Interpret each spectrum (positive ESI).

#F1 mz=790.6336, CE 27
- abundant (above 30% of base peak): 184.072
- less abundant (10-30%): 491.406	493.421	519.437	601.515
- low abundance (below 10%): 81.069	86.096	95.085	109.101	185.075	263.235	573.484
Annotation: The ion is C44H89NO8P+. Likely class: Glycerophospholipids. Confidence 0.99. Observed at 13.9 min.
Assigned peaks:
  184.072 = C5H15NO4P+
  493.421 = C31H57O4+

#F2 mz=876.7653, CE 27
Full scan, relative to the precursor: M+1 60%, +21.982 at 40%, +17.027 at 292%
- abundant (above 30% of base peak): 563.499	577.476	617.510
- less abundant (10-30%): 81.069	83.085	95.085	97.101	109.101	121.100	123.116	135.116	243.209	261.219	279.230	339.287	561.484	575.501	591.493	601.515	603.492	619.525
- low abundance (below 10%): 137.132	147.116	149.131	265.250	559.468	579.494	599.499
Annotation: The ion is C54H102NO7+. Likely class: Glycerolipids. Confidence 0.93. Observed at 14.0 min.
Assigned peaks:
  81.069 = C6H9+
  83.085 = C6H11+
  95.085 = C7H11+
  97.101 = C7H13+
  109.101 = C8H13+
  121.100 = C9H13+
  123.116 = C9H15+
  135.116 = C10H15+
  137.132 = C10H17+
  147.116 = C11H15+
  149.131 = C11H17+
  243.209 = C18H27+
  261.219 = C18H29O+
  265.250 = C18H33O+
  279.230 = C18H31O2+
  339.287 = C21H39O3+
  559.468 = C36H63O4+
  561.484 = C36H65O4+
  563.499 = C36H67O4+
  575.501 = C37H67O4+
  577.476 = C36H65O5+
  579.494 = C36H67O5+
  591.493 = C37H67O5+
  601.515 = C39H69O4+
  603.492 = C38H67O5+
  617.510 = C39H69O5+
  619.525 = C39H71O5+

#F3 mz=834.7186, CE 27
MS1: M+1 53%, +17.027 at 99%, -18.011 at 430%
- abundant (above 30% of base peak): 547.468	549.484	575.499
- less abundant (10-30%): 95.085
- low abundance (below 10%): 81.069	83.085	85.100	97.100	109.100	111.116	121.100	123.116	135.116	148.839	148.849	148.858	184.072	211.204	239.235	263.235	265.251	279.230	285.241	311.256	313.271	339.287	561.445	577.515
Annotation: Level 4: C51H92O7 | [M+NH4]+. Observed at 14.0 min.
Assigned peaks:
  81.069 = C6H9+
  95.085 = C7H11+
  97.100 = C7H13+
  109.100 = C8H13+
  121.100 = C9H13+
  123.116 = C9H15+
  239.235 = C16H31O+
  285.241 = C17H33O3+
  313.271 = C19H37O3+
  547.468 = C35H63O4+
  549.484 = C35H65O4+
  575.499 = C37H67O4+
  577.515 = C37H69O4+

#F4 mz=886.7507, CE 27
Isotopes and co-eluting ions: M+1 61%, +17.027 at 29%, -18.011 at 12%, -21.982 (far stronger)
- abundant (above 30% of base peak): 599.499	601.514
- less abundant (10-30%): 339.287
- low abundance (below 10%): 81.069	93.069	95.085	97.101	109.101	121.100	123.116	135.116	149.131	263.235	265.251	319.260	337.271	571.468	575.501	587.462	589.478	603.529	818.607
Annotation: The ion is C53H101NNaO7+. This ion alone may not settle the call. Confidence 0.96. Observed at 14.0 min.
Assigned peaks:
  81.069 = C6H9+
  95.085 = C7H11+
  109.101 = C8H13+
  121.100 = C9H13+
  599.499 = C37H68NaO4+

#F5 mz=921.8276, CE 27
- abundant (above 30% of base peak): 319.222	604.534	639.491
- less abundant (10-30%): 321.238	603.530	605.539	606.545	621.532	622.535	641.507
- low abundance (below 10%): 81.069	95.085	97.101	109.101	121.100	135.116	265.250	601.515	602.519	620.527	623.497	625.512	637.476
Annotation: The ion is C56H109N2O7+. This ion alone may not settle the call. Confidence 0.93. Observed at 14.1 min.
Assigned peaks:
  81.069 = C6H9+
  95.085 = C7H11+
  109.101 = C8H13+
  265.250 = C18H33O+
  319.222 = C15H31N2O5+
  321.238 = C15H33N2O5+
  601.515 = C34H69N2O6+
  606.545 = C38H72NO4+
  621.532 = C34H73N2O7+
  622.535 = C38H72NO5+
  623.497 = C36H67N2O6+
  625.512 = C36H69N2O6+
  639.491 = C36H67N2O7+
  641.507 = C36H69N2O7+

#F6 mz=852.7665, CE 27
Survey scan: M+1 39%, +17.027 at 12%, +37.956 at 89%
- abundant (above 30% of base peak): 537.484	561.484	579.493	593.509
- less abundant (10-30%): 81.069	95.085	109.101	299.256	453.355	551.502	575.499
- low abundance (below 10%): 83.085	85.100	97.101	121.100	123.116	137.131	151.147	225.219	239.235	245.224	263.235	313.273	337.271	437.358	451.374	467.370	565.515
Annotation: Tentative composition C52H102NO7+. Confidence 0.54. Observed at 14.1 min.
Assigned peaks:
  81.069 = C6H9+
  83.085 = C6H11+
  85.100 = C6H13+
  95.085 = C7H11+
  97.101 = C7H13+
  109.101 = C8H13+
  121.100 = C9H13+
  123.116 = C9H15+
  137.131 = C10H17+
  151.147 = C11H19+
  225.219 = C15H29O+
  239.235 = C16H31O+
  245.224 = C18H29+
  263.235 = C18H31O+
  299.256 = C18H35O3+
  313.273 = C19H37O3+
  337.271 = C21H37O3+
  437.358 = C27H49O4+
  451.374 = C28H51O4+
  453.355 = C27H49O5+
  467.370 = C28H51O5+
  537.484 = C34H65O4+
  551.502 = C35H67O4+
  565.515 = C36H69O4+
  579.493 = C36H67O5+
  593.509 = C37H69O5+

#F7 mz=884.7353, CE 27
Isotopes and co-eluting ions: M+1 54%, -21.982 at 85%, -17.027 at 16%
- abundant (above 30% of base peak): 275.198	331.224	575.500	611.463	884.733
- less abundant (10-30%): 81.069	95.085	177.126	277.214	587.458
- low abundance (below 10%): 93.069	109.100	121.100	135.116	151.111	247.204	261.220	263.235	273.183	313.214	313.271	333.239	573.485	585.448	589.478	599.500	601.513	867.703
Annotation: The ion is C53H99NNaO7+. This ion alone may not settle the call. Confidence 0.92. Observed at 14.2 min.
Assigned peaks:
  81.069 = C6H9+
  93.069 = C7H9+
  95.085 = C7H11+
  109.100 = C8H13+
  121.100 = C9H13+
  135.116 = C10H15+
  151.111 = C10H15O+
  177.126 = C12H17O+
  247.204 = C17H27O+
  261.220 = C18H29O+
  313.271 = C19H37O3+
  585.448 = C35H62NaO5+
  611.463 = C37H64NaO5+
  867.703 = C53H96NaO7+ (NH3 lost)
  884.733 = precursor

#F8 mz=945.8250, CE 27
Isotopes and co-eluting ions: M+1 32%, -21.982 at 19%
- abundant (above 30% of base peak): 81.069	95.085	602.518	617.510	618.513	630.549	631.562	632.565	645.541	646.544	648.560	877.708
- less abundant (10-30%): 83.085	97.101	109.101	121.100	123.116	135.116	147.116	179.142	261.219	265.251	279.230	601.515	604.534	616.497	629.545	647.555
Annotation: The ion is C58H109N2O7+. This ion alone may not settle the call. Confidence 0.93. Observed at 14.3 min.
Assigned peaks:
  81.069 = C6H9+
  83.085 = C6H11+
  95.085 = C7H11+
  97.101 = C7H13+
  109.101 = C8H13+
  121.100 = C9H13+
  123.116 = C9H15+
  135.116 = C10H15+
  147.116 = C11H15+
  179.142 = C12H19O+
  261.219 = C18H29O+
  265.251 = C18H33O+
  279.230 = C18H31O2+

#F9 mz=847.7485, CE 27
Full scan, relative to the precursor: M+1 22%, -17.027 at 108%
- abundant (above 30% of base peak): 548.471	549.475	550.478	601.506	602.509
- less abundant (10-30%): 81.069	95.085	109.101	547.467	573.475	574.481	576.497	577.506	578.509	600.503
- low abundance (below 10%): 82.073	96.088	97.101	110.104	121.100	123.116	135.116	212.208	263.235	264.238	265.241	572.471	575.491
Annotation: The ion is C52H99N2O6+. This ion alone may not settle the call. Confidence 0.96. Observed at 14.3 min.
Assigned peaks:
  81.069 = C6H9+
  95.085 = C7H11+
  97.101 = C7H13+
  109.101 = C8H13+
  121.100 = C9H13+
  123.116 = C9H15+
  135.116 = C10H15+
  263.235 = C18H31O+
  550.478 = C34H64NO4+
  573.475 = C32H65N2O6+
  574.481 = C36H64NO4+
  575.491 = C32H67N2O6+
  576.497 = C36H66NO4+
  578.509 = C36H68NO4+
  602.509 = C38H68NO4+

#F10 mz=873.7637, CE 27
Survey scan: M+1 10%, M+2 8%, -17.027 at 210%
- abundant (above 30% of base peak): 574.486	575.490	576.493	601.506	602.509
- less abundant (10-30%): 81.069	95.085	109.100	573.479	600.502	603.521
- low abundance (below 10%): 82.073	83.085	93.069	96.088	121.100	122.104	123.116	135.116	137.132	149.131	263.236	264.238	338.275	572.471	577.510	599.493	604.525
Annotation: The ion is C54H101N2O6+. This ion alone may not settle the call. Confidence 0.97. Observed at 14.3 min.
Assigned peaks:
  81.069 = C6H9+
  83.085 = C6H11+
  93.069 = C7H9+
  95.085 = C7H11+
  109.100 = C8H13+
  121.100 = C9H13+
  123.116 = C9H15+
  135.116 = C10H15+
  137.132 = C10H17+
  149.131 = C11H17+
  263.236 = C18H31O+
  573.479 = C32H65N2O6+
  576.493 = C36H66NO4+
  577.510 = C32H69N2O6+
  599.493 = C34H67N2O6+
  602.509 = C38H68NO4+
  604.525 = C38H70NO4+

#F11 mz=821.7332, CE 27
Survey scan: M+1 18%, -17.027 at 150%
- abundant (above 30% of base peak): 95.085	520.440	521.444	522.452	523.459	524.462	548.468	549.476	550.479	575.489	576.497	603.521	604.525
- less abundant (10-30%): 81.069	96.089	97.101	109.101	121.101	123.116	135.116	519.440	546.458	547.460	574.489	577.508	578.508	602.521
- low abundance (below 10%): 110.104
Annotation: The ion is C50H97N2O6+. This ion alone may not settle the call. Confidence 0.96. Observed at 14.3 min.
Assigned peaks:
  81.069 = C6H9+
  95.085 = C7H11+
  97.101 = C7H13+
  109.101 = C8H13+
  121.101 = C9H13+
  123.116 = C9H15+
  135.116 = C10H15+
  519.440 = C33H59O4+
  522.452 = C32H60NO4+
  524.462 = C32H62NO4+
  547.460 = C30H63N2O6+
  548.468 = C34H62NO4+
  549.476 = C30H65N2O6+
  550.479 = C34H64NO4+
  576.497 = C36H66NO4+
  577.508 = C32H69N2O6+
  578.508 = C36H68NO4+
  604.525 = C38H70NO4+

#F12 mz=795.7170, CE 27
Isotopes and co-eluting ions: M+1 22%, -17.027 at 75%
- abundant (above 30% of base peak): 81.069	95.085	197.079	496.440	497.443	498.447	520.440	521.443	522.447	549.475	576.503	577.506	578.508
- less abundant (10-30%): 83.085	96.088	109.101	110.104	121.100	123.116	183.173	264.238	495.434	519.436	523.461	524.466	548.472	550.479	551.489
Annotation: The ion is C48H95N2O6+. This ion alone may not settle the call. Confidence 0.95. Observed at 14.3 min.
Assigned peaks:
  81.069 = C6H9+
  83.085 = C6H11+
  95.085 = C7H11+
  109.101 = C8H13+
  121.100 = C9H13+
  123.116 = C9H15+
  183.173 = C12H23O+
  197.079 = C10H13O4+
  495.434 = C31H59O4+
  498.447 = C30H60NO4+
  519.436 = C28H59N2O6+
  522.447 = C32H60NO4+
  524.466 = C32H62NO4+
  550.479 = C34H64NO4+
  578.508 = C36H68NO4+

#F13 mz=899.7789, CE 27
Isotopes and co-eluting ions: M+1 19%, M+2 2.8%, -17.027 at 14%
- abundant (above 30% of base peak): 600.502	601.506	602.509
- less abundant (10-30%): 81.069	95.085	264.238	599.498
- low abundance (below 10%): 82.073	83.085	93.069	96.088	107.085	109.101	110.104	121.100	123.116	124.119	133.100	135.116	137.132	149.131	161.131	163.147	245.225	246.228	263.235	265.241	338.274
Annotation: The ion is C56H103N2O6+. This ion alone may not settle the call. Confidence 0.94. Observed at 14.4 min.
Assigned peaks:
  81.069 = C6H9+
  93.069 = C7H9+
  95.085 = C7H11+
  109.101 = C8H13+
  121.100 = C9H13+
  123.116 = C9H15+
  135.116 = C10H15+
  263.235 = C18H31O+
  602.509 = C38H68NO4+

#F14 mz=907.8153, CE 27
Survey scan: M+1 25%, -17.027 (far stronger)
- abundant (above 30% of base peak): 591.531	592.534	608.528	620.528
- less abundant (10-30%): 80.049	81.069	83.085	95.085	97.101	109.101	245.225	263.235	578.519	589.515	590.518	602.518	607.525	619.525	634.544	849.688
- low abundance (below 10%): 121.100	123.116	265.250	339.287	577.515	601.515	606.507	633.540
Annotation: The ion is C55H107N2O7+. This ion alone may not settle the call. Confidence 0.95. Observed at 14.4 min.
Assigned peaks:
  80.049 = C5H6N+
  81.069 = C6H9+
  83.085 = C6H11+
  95.085 = C7H11+
  97.101 = C7H13+
  109.101 = C8H13+
  121.100 = C9H13+
  123.116 = C9H15+
  245.225 = C18H29+
  263.235 = C18H31O+
  265.250 = C18H33O+
  339.287 = C21H39O3+
  601.515 = C34H69N2O6+
  606.507 = C37H68NO5+

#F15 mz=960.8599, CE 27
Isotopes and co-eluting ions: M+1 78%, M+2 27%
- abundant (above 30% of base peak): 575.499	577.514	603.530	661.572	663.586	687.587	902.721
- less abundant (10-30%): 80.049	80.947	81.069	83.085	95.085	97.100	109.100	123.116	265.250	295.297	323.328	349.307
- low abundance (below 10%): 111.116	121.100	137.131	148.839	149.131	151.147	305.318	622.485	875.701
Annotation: Tentative composition C60H114NO7+. Confidence 0.59. Observed at 14.5 min.
Assigned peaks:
  81.069 = C6H9+
  83.085 = C6H11+
  95.085 = C7H11+
  97.100 = C7H13+
  109.100 = C8H13+
  111.116 = C8H15+
  121.100 = C9H13+
  123.116 = C9H15+
  137.131 = C10H17+
  149.131 = C11H17+
  151.147 = C11H19+
  265.250 = C18H33O+
  295.297 = C20H39O+
  305.318 = C22H41+
  323.328 = C22H43O+
  349.307 = C23H41O2+
  575.499 = C37H67O4+
  577.514 = C37H69O4+
  603.530 = C39H71O4+
  661.572 = C42H77O5+
  663.586 = C42H79O5+
  687.587 = C44H79O5+

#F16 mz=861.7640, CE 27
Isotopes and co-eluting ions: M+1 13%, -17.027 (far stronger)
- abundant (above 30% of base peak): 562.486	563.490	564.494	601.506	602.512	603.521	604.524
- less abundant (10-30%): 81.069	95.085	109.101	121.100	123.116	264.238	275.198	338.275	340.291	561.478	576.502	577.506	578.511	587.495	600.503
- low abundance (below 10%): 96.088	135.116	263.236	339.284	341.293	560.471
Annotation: The ion is C53H101N2O6+. This ion alone may not settle the call. Confidence 0.95. Observed at 14.5 min.
Assigned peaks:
  81.069 = C6H9+
  95.085 = C7H11+
  109.101 = C8H13+
  121.100 = C9H13+
  123.116 = C9H15+
  135.116 = C10H15+
  263.236 = C18H31O+
  275.198 = C18H27O2+
  341.293 = C23H37N2+
  561.478 = C31H65N2O6+
  564.494 = C35H66NO4+
  578.511 = C36H68NO4+
  601.506 = C34H69N2O6+
  602.512 = C38H68NO4+
  604.524 = C38H70NO4+

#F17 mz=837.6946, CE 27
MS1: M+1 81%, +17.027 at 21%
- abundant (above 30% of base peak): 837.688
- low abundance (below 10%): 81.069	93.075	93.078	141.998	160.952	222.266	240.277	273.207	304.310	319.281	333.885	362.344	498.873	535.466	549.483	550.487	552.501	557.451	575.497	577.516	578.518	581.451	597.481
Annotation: Tentative composition C52H94NaO6+. Observed at 14.5 min.
Assigned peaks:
  81.069 = C6H9+
  273.207 = C15H29O4+
  319.281 = C18H39O4+
  581.451 = C36H62NaO4+
  837.688 = precursor

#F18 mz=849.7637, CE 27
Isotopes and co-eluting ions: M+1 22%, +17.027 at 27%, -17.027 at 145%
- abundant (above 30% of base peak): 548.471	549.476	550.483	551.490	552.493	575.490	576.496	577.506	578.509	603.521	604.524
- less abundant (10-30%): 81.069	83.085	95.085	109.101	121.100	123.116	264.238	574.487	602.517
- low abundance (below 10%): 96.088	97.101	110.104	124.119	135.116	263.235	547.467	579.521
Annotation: The ion is C52H101N2O6+. This ion alone may not settle the call. Confidence 0.98. Observed at 14.6 min.
Assigned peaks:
  81.069 = C6H9+
  83.085 = C6H11+
  95.085 = C7H11+
  97.101 = C7H13+
  109.101 = C8H13+
  121.100 = C9H13+
  123.116 = C9H15+
  135.116 = C10H15+
  263.235 = C18H31O+
  549.476 = C30H65N2O6+
  550.483 = C34H64NO4+
  552.493 = C34H66NO4+
  576.496 = C36H66NO4+
  578.509 = C36H68NO4+
  604.524 = C38H70NO4+

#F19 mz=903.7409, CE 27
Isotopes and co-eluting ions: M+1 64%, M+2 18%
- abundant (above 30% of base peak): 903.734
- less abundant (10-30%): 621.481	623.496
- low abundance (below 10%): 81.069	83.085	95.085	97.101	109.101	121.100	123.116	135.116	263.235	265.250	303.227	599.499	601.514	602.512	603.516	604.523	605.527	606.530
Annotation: C57H100NaO6+; most likely C57H100O6 as [M+Na]+. No structure assigned. Likely class: Glycerolipids. Confidence 0.93. Observed at 14.6 min.
Assigned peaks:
  81.069 = C6H9+
  95.085 = C7H11+
  109.101 = C8H13+
  263.235 = C18H31O+
  903.734 = precursor

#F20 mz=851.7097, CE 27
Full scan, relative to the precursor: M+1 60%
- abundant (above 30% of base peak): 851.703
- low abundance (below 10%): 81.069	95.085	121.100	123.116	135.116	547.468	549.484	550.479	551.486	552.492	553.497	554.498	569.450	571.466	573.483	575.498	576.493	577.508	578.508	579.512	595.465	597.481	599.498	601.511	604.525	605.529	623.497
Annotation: C53H96NaO6+; most likely C53H96O6 as [M+Na]+. No structure assigned. Likely class: Glycerolipids. Confidence 0.91. Observed at 14.6 min.
Assigned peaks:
  81.069 = C6H9+
  95.085 = C7H11+
  121.100 = C9H13+
  123.116 = C9H15+
  135.116 = C10H15+
  553.497 = C38H65O2+
  577.508 = C35H70NaO4+
  595.465 = C37H64NaO4+
  623.497 = C39H68NaO4+
  851.703 = precursor

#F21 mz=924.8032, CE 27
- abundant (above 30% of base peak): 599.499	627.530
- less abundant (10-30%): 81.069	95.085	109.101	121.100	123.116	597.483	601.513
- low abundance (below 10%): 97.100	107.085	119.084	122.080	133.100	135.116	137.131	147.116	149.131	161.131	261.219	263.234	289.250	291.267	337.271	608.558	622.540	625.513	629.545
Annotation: triacylglycerol; TG 56:6; C59H102O6; [M+NH4]+. Sum composition; the individual chains are not resolved. Observed at 14.7 min.
Assigned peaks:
  81.069 = C6H9+
  95.085 = C7H11+
  97.100 = C7H13+
  107.085 = C8H11+
  109.101 = C8H13+
  119.084 = C9H11+
  121.100 = C9H13+
  123.116 = C9H15+
  135.116 = C10H15+
  137.131 = C10H17+
  147.116 = C11H15+
  149.131 = C11H17+
  161.131 = C12H17+
  261.219 = C18H29O+
  263.234 = C18H31O+
  289.250 = C20H33O+
  291.267 = C20H35O+
  337.271 = C21H37O3+
  597.483 = C39H65O4+
  599.499 = C39H67O4+
  601.513 = C39H69O4+
  622.540 = C38H72NO5+
  625.513 = C41H69O4+
  627.530 = C41H71O4+
  629.545 = C41H73O4+

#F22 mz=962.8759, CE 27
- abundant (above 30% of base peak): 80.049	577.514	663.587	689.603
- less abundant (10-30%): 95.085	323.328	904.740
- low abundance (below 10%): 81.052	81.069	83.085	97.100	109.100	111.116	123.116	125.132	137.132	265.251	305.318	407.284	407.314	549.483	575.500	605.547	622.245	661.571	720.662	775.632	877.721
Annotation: Formula only (level 4): ion C60H116NO7+; adduct uncertain. Observed at 14.7 min.
Assigned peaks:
  81.069 = C6H9+
  83.085 = C6H11+
  95.085 = C7H11+
  97.100 = C7H13+
  109.100 = C8H13+
  123.116 = C9H15+
  125.132 = C9H17+
  137.132 = C10H17+
  265.251 = C18H33O+
  305.318 = C22H41+
  323.328 = C22H43O+
  407.314 = C25H43O4+
  549.483 = C35H65O4+
  577.514 = C37H69O4+
  605.547 = C39H73O4+
  661.571 = C42H77O5+
  663.587 = C42H79O5+
  689.603 = C44H81O5+

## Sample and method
Source: Helicoverpa armigera
MS platform: Thermo Fusion Tribrid Orbitrap
Treatment: artificial diet (control)
Material: whole larvae
Medium: artificial diet
Method: positive mode
Time: late response (48 h)
Sample: sample source: Late
Data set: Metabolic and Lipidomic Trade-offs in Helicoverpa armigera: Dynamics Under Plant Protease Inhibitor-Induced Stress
